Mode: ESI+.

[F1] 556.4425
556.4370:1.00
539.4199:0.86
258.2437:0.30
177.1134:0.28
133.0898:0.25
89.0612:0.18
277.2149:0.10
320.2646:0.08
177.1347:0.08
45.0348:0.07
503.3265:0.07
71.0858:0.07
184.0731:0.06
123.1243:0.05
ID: Composition C28H62NO9+; not identified further. Class: Organooxygen compounds. (p = 0.97). Elutes at 453 s.
Peak assignments: m/z 45.0348 C2H5O+ | m/z 71.0858 C5H11+ | m/z 89.0612 C4H9O2+ | m/z 177.1134 C8H17O4+ | m/z 258.2437 C15H32NO2+ | m/z 277.2149 C18H29O2+ | m/z 539.4199 C28H59O9+ | m/z 556.4370 C28H62NO9+ (precursor)

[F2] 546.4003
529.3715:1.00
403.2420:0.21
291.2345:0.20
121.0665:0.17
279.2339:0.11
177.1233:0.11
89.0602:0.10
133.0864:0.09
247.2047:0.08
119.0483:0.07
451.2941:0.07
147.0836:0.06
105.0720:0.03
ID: Ion C29H56NO8+, likely [M+NH4]+ of C29H52O8; structure open. (p = 0.94). Elutes at 455 s.
Structure candidates for C29H52O8 [M+NH4]+, most likely first: CCCCCCCCCc1ccc(OCCOCCOCCOCCOCCOCCOCCO)cc1, p=0.30 | CCCCCCC(C)(C)c1ccc(OCCOCCOCCOCCOCCOCCOCCO)cc1, p=0.26 | CC(C)CCCCCCc1ccc(OCCOCCOCCOCCOCCOCCOCCO)cc1, p=0.04 | something else, p=0.40
Peak assignments: m/z 119.0483 C8H7O+ | m/z 121.0665 C8H9O+ | m/z 247.2047 C17H27O+ | m/z 279.2339 C18H31O2+ | m/z 291.2345 C19H31O2+ | m/z 529.3715 C29H53O8+

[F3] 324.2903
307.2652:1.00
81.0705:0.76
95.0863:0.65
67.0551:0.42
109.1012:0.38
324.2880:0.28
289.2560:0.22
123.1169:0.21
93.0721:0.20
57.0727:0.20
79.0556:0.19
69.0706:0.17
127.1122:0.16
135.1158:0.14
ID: Composition C20H38NO2+; not identified further. (p = 1.00). Elutes at 456 s.
Peak assignments: m/z 67.0551 C5H7+ | m/z 69.0706 C5H9+ | m/z 79.0556 C6H7+ | m/z 81.0705 C6H9+ | m/z 95.0863 C7H11+ | m/z 109.1012 C8H13+ | m/z 123.1169 C9H15+ | m/z 127.1122 C8H15O+ | m/z 135.1158 C10H15+ | m/z 307.2652 C20H35O2+ | m/z 324.2880 C20H38NO2+ (precursor)

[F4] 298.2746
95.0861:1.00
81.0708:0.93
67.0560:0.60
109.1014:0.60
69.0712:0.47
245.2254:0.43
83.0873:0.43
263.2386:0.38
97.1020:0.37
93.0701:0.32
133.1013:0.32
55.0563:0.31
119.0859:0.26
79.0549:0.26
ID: Composition C18H36NO2+; not identified further. (p = 1.00). Elutes at 456 s.
Peak assignments: m/z 69.0712 C5H9+ | m/z 79.0549 C6H7+ | m/z 81.0708 C6H9+ | m/z 93.0701 C7H9+ | m/z 95.0861 C7H11+ | m/z 97.1020 C7H13+ | m/z 109.1014 C8H13+ | m/z 119.0859 C9H11+ | m/z 133.1013 C10H13+ | m/z 245.2254 C18H29+ | m/z 263.2386 C18H31O+

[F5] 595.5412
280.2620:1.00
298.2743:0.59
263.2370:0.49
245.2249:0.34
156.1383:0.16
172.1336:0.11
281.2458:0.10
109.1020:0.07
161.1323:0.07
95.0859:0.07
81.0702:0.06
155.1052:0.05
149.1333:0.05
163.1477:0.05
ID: Composition C36H71N2O4+; not identified further. (p = 0.99). Elutes at 456 s.
Peak assignments: m/z 81.0702 C6H9+ | m/z 95.0859 C7H11+ | m/z 109.1020 C8H13+ | m/z 149.1333 C11H17+ | m/z 156.1383 C9H18NO+ | m/z 161.1323 C12H17+ | m/z 163.1477 C12H19+ | m/z 172.1336 C9H18NO2+ | m/z 263.2370 C18H31O+ | m/z 280.2620 C18H34NO+ | m/z 281.2458 C18H33O2+ | m/z 298.2743 C18H36NO2+

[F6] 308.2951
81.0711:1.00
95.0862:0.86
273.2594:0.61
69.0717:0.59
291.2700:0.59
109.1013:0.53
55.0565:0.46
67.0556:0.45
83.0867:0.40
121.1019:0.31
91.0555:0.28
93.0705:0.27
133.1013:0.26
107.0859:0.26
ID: Composition C20H38NO+; not identified further. (p = 1.00). Elutes at 459 s.
Peak assignments: m/z 67.0556 C5H7+ | m/z 81.0711 C6H9+ | m/z 83.0867 C6H11+ | m/z 91.0555 C7H7+ | m/z 93.0705 C7H9+ | m/z 95.0862 C7H11+ | m/z 107.0859 C8H11+ | m/z 109.1013 C8H13+ | m/z 121.1019 C9H13+ | m/z 133.1013 C10H13+ | m/z 273.2594 C20H33+ | m/z 291.2700 C20H35O+

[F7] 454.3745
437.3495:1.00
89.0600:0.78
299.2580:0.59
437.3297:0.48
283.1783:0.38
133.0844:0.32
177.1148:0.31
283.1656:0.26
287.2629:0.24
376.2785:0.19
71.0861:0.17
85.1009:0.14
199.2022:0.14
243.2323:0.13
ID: Composition C23H52NO7+; not identified further. Class: Organooxygen compounds. (p = 0.99). Elutes at 460 s.
Peak assignments: m/z 71.0861 C5H11+ | m/z 85.1009 C6H13+ | m/z 89.0600 C4H9O2+ | m/z 243.2323 C15H31O2+ | m/z 283.1783 C12H27O7+ | m/z 437.3495 C23H49O7+

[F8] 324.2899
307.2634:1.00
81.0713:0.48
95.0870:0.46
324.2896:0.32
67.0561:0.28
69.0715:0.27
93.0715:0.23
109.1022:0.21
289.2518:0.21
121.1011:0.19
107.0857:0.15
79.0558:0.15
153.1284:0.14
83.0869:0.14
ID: Composition C20H38NO2+; not identified further. (p = 1.00). Elutes at 462 s.
Peak assignments: m/z 69.0715 C5H9+ | m/z 79.0558 C6H7+ | m/z 81.0713 C6H9+ | m/z 83.0869 C6H11+ | m/z 93.0715 C7H9+ | m/z 95.0870 C7H11+ | m/z 107.0857 C8H11+ | m/z 109.1022 C8H13+ | m/z 121.1011 C9H13+ | m/z 153.1284 C10H17O+ | m/z 289.2518 C20H33O+ | m/z 307.2634 C20H35O2+ | m/z 324.2896 C20H38NO2+ (precursor)

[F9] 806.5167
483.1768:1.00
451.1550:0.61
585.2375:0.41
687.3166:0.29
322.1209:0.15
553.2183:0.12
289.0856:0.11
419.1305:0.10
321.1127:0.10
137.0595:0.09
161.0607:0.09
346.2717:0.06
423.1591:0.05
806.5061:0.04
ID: Not annotated. Elutes at 463 s.

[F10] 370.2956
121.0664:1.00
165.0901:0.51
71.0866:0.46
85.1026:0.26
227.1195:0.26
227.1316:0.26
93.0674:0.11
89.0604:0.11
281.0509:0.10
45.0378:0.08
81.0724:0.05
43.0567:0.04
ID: Ion C21H40NO4+, likely [M+NH4]+ of C21H36O4; structure open. Class: Phenol ethers. (p = 0.93). Elutes at 465 s.
Structure candidates for C21H36O4 [M+NH4]+, most likely first: CCCCCCC(C)(C)c1ccc(OCCOCCOCCO)cc1, p=0.30 | something else, p=0.70
Peak assignments: m/z 71.0866 C5H11+ | m/z 85.1026 C6H13+ | m/z 121.0664 C8H9O+ | m/z 165.0901 C10H13O2+

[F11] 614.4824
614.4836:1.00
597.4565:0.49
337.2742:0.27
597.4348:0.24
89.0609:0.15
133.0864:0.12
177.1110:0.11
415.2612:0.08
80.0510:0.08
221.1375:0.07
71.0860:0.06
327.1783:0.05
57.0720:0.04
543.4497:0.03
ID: Ion C31H68NO10+, likely [M+NH4]+ of C31H64O10; structure open. Class: Organooxygen compounds. (p = 0.94). Elutes at 466 s.
Structure candidates for C31H64O10 [M+NH4]+, most likely first: CCCCCCCCCCCCCOCCOCCOCCOCCOCCOCCOCCOCCOCCO, p=0.27 | CC(C)CCCCCCCCCCOCCOCCOCCOCCOCCOCCOCCOCCOCCO, p=0.08 | something else, p=0.65
Peak assignments: m/z 71.0860 C5H11+ | m/z 89.0609 C4H9O2+ | m/z 133.0864 C6H13O3+ | m/z 177.1110 C8H17O4+ | m/z 221.1375 C10H21O5+ | m/z 327.1783 C17H27O6+ | m/z 337.2742 C21H37O3+ | m/z 597.4565 C31H65O10+ | m/z 614.4836 C31H68NO10+ (precursor)

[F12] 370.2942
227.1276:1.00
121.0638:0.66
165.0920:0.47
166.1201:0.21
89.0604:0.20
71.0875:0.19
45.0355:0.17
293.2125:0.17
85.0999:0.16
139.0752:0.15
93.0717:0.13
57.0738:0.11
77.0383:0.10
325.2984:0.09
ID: Ion C21H40NO4+, likely [M+NH4]+ of C21H36O4; structure open. Class: Phenol ethers. (p = 0.94). Elutes at 467 s.
Structure candidates for C21H36O4 [M+NH4]+, most likely first: CCCCCCC(C)(C)c1ccc(OCCOCCOCCO)cc1, p=0.29 | something else, p=0.71
Peak assignments: m/z 77.0383 C6H5+ | m/z 85.0999 C6H13+ | m/z 121.0638 C8H9O+ | m/z 139.0752 C8H11O2+ | m/z 165.0920 C10H13O2+ | m/z 227.1276 C12H19O4+ | m/z 293.2125 C18H29O3+

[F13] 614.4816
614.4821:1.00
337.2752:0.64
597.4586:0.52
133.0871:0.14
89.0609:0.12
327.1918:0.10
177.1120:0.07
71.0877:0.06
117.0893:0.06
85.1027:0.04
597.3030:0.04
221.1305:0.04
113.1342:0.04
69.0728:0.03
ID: Ion C31H68NO10+, likely [M+NH4]+ of C31H64O10; structure open. Class: Organooxygen compounds. (p = 0.93). Elutes at 468 s.
Structure candidates for C31H64O10 [M+NH4]+, most likely first: CCCCCCCCCCCCCOCCOCCOCCOCCOCCOCCOCCOCCOCCO, p=0.27 | CC(C)CCCCCCCCCCOCCOCCOCCOCCOCCOCCOCCOCCOCCO, p=0.08 | something else, p=0.65
Peak assignments: m/z 85.1027 C6H13+ | m/z 89.0609 C4H9O2+ | m/z 113.1342 C8H17+ | m/z 133.0871 C6H13O3+ | m/z 177.1120 C8H17O4+ | m/z 337.2752 C21H37O3+ | m/z 597.4586 C31H65O10+ | m/z 614.4821 C31H68NO10+ (precursor)

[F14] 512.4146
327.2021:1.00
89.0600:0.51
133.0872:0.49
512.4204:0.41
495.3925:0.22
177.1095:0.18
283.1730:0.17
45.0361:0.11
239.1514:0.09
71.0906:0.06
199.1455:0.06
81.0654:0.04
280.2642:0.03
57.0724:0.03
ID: Ion C26H58NO8+, likely [M+NH4]+ of C26H54O8; structure open. Class: Organooxygen compounds. (p = 0.96). Elutes at 470 s.
Structure candidates for C26H54O8 [M+NH4]+, most likely first: Dodecylheptaglycol, CCCCCCCCCCCCOCCOCCOCCOCCOCCOCCOCCO, p=0.18 | CCCCCCCCCCC(C)OCCOCCOCCOCCOCCOCCOCCO (in silico), p=0.07 | CCCCCCCC(CCCC)OCCOCCOCCOCCOCCOCCOCCO, p=0.06 | something else, p=0.69
Peak assignments: m/z 89.0600 C4H9O2+ | m/z 133.0872 C6H13O3+ | m/z 283.1730 C12H27O7+ | m/z 327.2021 C14H31O8+ | m/z 495.3925 C26H55O8+ | m/z 512.4204 C26H58NO8+ (precursor)

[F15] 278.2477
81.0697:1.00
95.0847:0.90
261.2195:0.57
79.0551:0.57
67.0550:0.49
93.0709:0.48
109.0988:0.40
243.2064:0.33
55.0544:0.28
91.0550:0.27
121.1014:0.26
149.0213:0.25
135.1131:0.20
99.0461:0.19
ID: Composition C18H32NO+; not identified further. (p = 0.98). Elutes at 471 s.
Peak assignments: m/z 55.0544 C4H7+ | m/z 67.0550 C5H7+ | m/z 79.0551 C6H7+ | m/z 81.0697 C6H9+ | m/z 91.0550 C7H7+ | m/z 93.0709 C7H9+ | m/z 95.0847 C7H11+ | m/z 121.1014 C9H13+ | m/z 261.2195 C18H29O+

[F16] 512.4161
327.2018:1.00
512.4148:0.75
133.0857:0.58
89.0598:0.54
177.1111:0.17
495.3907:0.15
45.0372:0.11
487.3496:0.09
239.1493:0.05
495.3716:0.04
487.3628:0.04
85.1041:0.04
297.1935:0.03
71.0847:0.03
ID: Ion C26H58NO8+, likely [M+NH4]+ of C26H54O8; structure open. Class: Organooxygen compounds. (p = 0.94). Elutes at 472 s.
Structure candidates for C26H54O8 [M+NH4]+, most likely first: Dodecylheptaglycol, CCCCCCCCCCCCOCCOCCOCCOCCOCCOCCOCCO, p=0.18 | CCCCCCCCCCC(C)OCCOCCOCCOCCOCCOCCOCCO (in silico), p=0.07 | CCCCCCCC(CCCC)OCCOCCOCCOCCOCCOCCOCCO, p=0.06 | something else, p=0.69
Peak assignments: m/z 89.0598 C4H9O2+ | m/z 133.0857 C6H13O3+ | m/z 177.1111 C8H17O4+ | m/z 239.1493 C10H23O6+ | m/z 327.2018 C14H31O8+ | m/z 495.3907 C26H55O8+ | m/z 512.4148 C26H58NO8+ (precursor)

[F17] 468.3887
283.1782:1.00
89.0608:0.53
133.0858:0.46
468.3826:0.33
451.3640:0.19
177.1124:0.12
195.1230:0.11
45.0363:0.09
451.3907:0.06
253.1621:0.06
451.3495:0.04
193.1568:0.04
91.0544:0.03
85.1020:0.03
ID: Ion C24H54NO7+, likely [M+NH4]+ of C24H50O7; structure open. Class: Organooxygen compounds. (p = 0.96). Elutes at 473 s.
Structure candidates for C24H50O7 [M+NH4]+, most likely first: Hexaethylene glycol monododecyl ether, CCCCCCCCCCCCOCCOCCOCCOCCOCCOCCO, p=0.45 | CCCCCCCCCCC(C)OCCOCCOCCOCCOCCOCCO (in silico), p=0.04 | CCCCCCCC(CCCC)OCCOCCOCCOCCOCCOCCO, p=0.03 | something else, p=0.48
Peak assignments: m/z 195.1230 C8H19O5+ | m/z 283.1782 C12H27O7+ | m/z 451.3640 C24H51O7+

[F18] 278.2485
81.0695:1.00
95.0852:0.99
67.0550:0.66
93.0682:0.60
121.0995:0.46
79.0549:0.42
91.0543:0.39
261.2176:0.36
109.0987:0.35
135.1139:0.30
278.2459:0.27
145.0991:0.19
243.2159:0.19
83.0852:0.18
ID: Composition C18H32NO+; not identified further. (p = 0.98). Elutes at 475 s.
Peak assignments: m/z 67.0550 C5H7+ | m/z 79.0549 C6H7+ | m/z 81.0695 C6H9+ | m/z 83.0852 C6H11+ | m/z 91.0543 C7H7+ | m/z 95.0852 C7H11+ | m/z 278.2459 C18H32NO+ (precursor)

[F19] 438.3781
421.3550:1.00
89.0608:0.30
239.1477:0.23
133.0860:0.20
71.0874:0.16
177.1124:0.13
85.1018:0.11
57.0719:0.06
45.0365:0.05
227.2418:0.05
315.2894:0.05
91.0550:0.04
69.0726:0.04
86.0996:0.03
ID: Ion C23H52NO6+, likely [M+NH4]+ of C23H48O6; structure open. Class: Organooxygen compounds. (p = 0.98). Elutes at 475 s.
Structure candidates for C23H48O6 [M+NH4]+, most likely first: 2-[2-[2-[2-(2-tridecoxyethoxy)ethoxy]ethoxy]ethoxy]ethanol, CCCCCCCCCCCCCOCCOCCOCCOCCOCCO, p=0.13 | CC(C)CCCCCCCCCCOCCOCCOCCOCCOCCO, p=0.09 | CCCCCCCCCCC(C)COCCOCCOCCOCCOCCO (in silico), p=0.03 | something else, p=0.75
Peak assignments: m/z 85.1018 C6H13+ | m/z 91.0550 C7H7+ | m/z 239.1477 C10H23O6+ | m/z 421.3550 C23H49O6+

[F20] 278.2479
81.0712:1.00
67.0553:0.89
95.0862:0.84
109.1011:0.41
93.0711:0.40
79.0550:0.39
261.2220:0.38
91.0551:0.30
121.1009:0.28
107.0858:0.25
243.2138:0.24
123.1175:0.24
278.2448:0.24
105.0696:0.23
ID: Composition C18H32NO+; not identified further. (p = 0.98). Elutes at 476 s.
Peak assignments: m/z 67.0553 C5H7+ | m/z 79.0550 C6H7+ | m/z 81.0712 C6H9+ | m/z 91.0551 C7H7+ | m/z 93.0711 C7H9+ | m/z 95.0862 C7H11+ | m/z 105.0696 C8H9+ | m/z 107.0858 C8H11+ | m/z 109.1011 C8H13+ | m/z 121.1009 C9H13+ | m/z 123.1175 C9H15+ | m/z 261.2220 C18H29O+

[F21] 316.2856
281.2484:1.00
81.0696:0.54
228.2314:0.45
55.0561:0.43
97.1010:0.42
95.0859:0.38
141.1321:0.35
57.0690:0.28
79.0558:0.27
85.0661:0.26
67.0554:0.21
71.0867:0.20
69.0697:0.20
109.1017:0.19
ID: Composition C18H38NO3+; not identified further. (p = 1.00). Elutes at 478 s.
Peak assignments: m/z 57.0690 C4H9+ | m/z 67.0554 C5H7+ | m/z 69.0697 C5H9+ | m/z 71.0867 C5H11+ | m/z 79.0558 C6H7+ | m/z 81.0696 C6H9+ | m/z 85.0661 C5H9O+ | m/z 95.0859 C7H11+ | m/z 97.1010 C7H13+ | m/z 109.1017 C8H13+ | m/z 228.2314 C14H30NO+ | m/z 281.2484 C18H33O2+

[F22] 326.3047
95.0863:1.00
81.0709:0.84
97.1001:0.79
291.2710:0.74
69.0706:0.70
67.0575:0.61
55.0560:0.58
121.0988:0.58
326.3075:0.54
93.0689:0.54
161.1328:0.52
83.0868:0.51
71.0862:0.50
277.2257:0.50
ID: Composition C20H40NO2+; not identified further. (p = 1.00). Elutes at 478 s.
Peak assignments: m/z 69.0706 C5H9+ | m/z 71.0862 C5H11+ | m/z 81.0709 C6H9+ | m/z 83.0868 C6H11+ | m/z 93.0689 C7H9+ | m/z 95.0863 C7H11+ | m/z 97.1001 C7H13+ | m/z 161.1328 C12H17+ | m/z 291.2710 C20H35O+ | m/z 326.3075 C20H40NO2+ (precursor)

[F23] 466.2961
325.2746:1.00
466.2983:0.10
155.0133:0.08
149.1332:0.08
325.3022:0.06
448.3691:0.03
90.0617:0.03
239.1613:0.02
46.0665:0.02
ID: Composition C22H45NO7P+; not identified further. Class: Glycerophospholipids. (p = 1.00). Elutes at 479 s.
Peak assignments: m/z 149.1332 C11H17+ | m/z 325.2746 C20H37O3+ | m/z 466.2983 C22H45NO7P+ (precursor)

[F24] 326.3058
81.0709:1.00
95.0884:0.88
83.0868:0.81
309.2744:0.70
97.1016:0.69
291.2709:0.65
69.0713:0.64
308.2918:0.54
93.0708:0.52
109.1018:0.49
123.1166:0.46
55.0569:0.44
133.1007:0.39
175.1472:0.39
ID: Composition C20H40NO2+; not identified further. (p = 0.99). Elutes at 480 s.
Peak assignments: m/z 69.0713 C5H9+ | m/z 81.0709 C6H9+ | m/z 83.0868 C6H11+ | m/z 93.0708 C7H9+ | m/z 97.1016 C7H13+ | m/z 109.1018 C8H13+ | m/z 123.1166 C9H15+ | m/z 133.1007 C10H13+ | m/z 175.1472 C13H19+ | m/z 291.2709 C20H35O+

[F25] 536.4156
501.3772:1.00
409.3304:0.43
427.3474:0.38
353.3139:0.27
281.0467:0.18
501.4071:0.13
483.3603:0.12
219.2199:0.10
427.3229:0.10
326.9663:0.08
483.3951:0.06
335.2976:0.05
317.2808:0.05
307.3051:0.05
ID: Ion C28H58NO8+, likely [M+NH4]+ of C28H54O8; structure open. Class: Glycerolipids. (p = 0.92). Elutes at 481 s.
Structure candidates for C28H54O8 [M+NH4]+, most likely first: O=C(CCCCCCCCCCCCCCCCCCCCC(=O)OCC(O)CO)OCC(O)CO (in silico), p=0.15 | O=C(CCCCCCCCCCCCCCCCCCCCC(=O)OC(CO)CO)OC(CO)CO (in silico), p=0.05 | CC(C)CCCCCCCCCCCCCCCC(CC(=O)OCC(O)CO)C(=O)OCC(O)CO, p=0.05 | something else, p=0.75
Peak assignments: m/z 409.3304 C25H45O4+ | m/z 501.3772 C28H53O7+

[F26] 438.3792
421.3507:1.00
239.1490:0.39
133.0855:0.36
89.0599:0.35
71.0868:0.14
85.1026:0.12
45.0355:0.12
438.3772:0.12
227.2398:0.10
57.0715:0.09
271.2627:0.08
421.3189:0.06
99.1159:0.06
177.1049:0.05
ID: Ion C23H52NO6+, likely [M+NH4]+ of C23H48O6; structure open. Class: Organooxygen compounds. (p = 0.97). Elutes at 482 s.
Structure candidates for C23H48O6 [M+NH4]+, most likely first: 2-[2-[2-[2-(2-tridecoxyethoxy)ethoxy]ethoxy]ethoxy]ethanol, CCCCCCCCCCCCCOCCOCCOCCOCCOCCO, p=0.13 | CC(C)CCCCCCCCCCOCCOCCOCCOCCOCCO, p=0.09 | CCCCCCCCCCC(C)COCCOCCOCCOCCOCCO (in silico), p=0.03 | something else, p=0.75
Peak assignments: m/z 57.0715 C4H9+ | m/z 71.0868 C5H11+ | m/z 85.1026 C6H13+ | m/z 99.1159 C7H15+ | m/z 239.1490 C10H23O6+ | m/z 421.3507 C23H49O6+ | m/z 438.3772 C23H52NO6+ (precursor)

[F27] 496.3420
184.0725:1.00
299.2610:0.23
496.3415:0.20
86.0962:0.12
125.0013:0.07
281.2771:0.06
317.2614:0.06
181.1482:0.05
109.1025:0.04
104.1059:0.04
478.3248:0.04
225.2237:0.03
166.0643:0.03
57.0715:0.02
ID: lysophosphatidylcholine; LPC 16:0; C24H50NO7P; [M+H]+. Elutes at 482 s.
Peak assignments: m/z 86.0962 C5H12N+ | m/z 104.1059 C5H14NO+ | m/z 109.1025 C8H13+ | m/z 125.0013 C2H6O4P+ | m/z 184.0725 C5H15NO4P+ | m/z 496.3415 C24H51NO7P+ (precursor)

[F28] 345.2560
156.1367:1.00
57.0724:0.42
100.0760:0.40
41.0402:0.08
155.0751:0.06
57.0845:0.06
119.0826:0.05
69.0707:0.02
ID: Not annotated. Elutes at 483 s.

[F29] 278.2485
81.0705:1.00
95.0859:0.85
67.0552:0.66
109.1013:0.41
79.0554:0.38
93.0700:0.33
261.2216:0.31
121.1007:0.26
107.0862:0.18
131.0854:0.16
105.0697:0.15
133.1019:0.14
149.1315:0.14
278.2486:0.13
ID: Composition C18H32NO+; not identified further. Class: Fatty Acyls. (p = 0.98). Elutes at 484 s.
Peak assignments: m/z 67.0552 C5H7+ | m/z 79.0554 C6H7+ | m/z 81.0705 C6H9+ | m/z 93.0700 C7H9+ | m/z 95.0859 C7H11+ | m/z 105.0697 C8H9+ | m/z 107.0862 C8H11+ | m/z 109.1013 C8H13+ | m/z 121.1007 C9H13+ | m/z 131.0854 C10H11+ | m/z 133.1019 C10H13+ | m/z 149.1315 C11H17+ | m/z 261.2216 C18H29O+ | m/z 278.2486 C18H32NO+ (precursor)

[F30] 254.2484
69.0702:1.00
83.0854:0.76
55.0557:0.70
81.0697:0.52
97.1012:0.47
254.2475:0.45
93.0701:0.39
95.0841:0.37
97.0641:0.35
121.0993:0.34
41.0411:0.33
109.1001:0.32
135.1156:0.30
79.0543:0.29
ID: Composition C16H32NO+; not identified further. (p = 1.00). Elutes at 485 s.
Peak assignments: m/z 55.0557 C4H7+ | m/z 69.0702 C5H9+ | m/z 79.0543 C6H7+ | m/z 81.0697 C6H9+ | m/z 83.0854 C6H11+ | m/z 93.0701 C7H9+ | m/z 95.0841 C7H11+ | m/z 97.0641 C6H9O+ | m/z 97.1012 C7H13+ | m/z 109.1001 C8H13+ | m/z 135.1156 C10H15+ | m/z 254.2475 C16H32NO+ (precursor)

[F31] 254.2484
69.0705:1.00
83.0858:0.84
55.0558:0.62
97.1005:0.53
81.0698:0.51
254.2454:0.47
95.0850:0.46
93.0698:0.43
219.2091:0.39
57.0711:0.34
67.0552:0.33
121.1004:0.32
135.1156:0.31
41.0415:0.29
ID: Composition C16H32NO+; not identified further. (p = 1.00). Elutes at 486 s.
Peak assignments: m/z 55.0558 C4H7+ | m/z 57.0711 C4H9+ | m/z 67.0552 C5H7+ | m/z 69.0705 C5H9+ | m/z 81.0698 C6H9+ | m/z 83.0858 C6H11+ | m/z 93.0698 C7H9+ | m/z 95.0850 C7H11+ | m/z 97.1005 C7H13+ | m/z 121.1004 C9H13+ | m/z 135.1156 C10H15+ | m/z 219.2091 C16H27+ | m/z 254.2454 C16H32NO+ (precursor)

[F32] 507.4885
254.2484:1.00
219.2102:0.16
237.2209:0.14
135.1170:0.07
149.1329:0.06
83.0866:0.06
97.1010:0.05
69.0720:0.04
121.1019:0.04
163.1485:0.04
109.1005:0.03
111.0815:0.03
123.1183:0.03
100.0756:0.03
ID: Composition C32H63N2O2+; not identified further. (p = 0.91). Elutes at 486 s.
Peak assignments: m/z 83.0866 C6H11+ | m/z 97.1010 C7H13+ | m/z 135.1170 C10H15+ | m/z 149.1329 C11H17+ | m/z 219.2102 C16H27+ | m/z 237.2209 C16H29O+ | m/z 254.2484 C16H32NO+

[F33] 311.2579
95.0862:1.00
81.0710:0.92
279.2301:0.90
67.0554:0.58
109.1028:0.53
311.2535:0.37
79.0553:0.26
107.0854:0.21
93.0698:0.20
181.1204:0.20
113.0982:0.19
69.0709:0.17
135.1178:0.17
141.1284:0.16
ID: Composition C19H35O3+; not identified further. (p = 1.00). Elutes at 486 s.
Peak assignments: m/z 67.0554 C5H7+ | m/z 69.0709 C5H9+ | m/z 79.0553 C6H7+ | m/z 81.0710 C6H9+ | m/z 93.0698 C7H9+ | m/z 95.0862 C7H11+ | m/z 107.0854 C8H11+ | m/z 109.1028 C8H13+ | m/z 135.1178 C10H15+ | m/z 141.1284 C9H17O+ | m/z 279.2301 C18H31O2+

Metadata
Source given for the study: unidentified soil organisms
Mass spectrometer: TripleTOF 5600
Method: positive mode, TripleTOF 5600
Material: soil
Title: Nitrogen deposition soil samples
Repository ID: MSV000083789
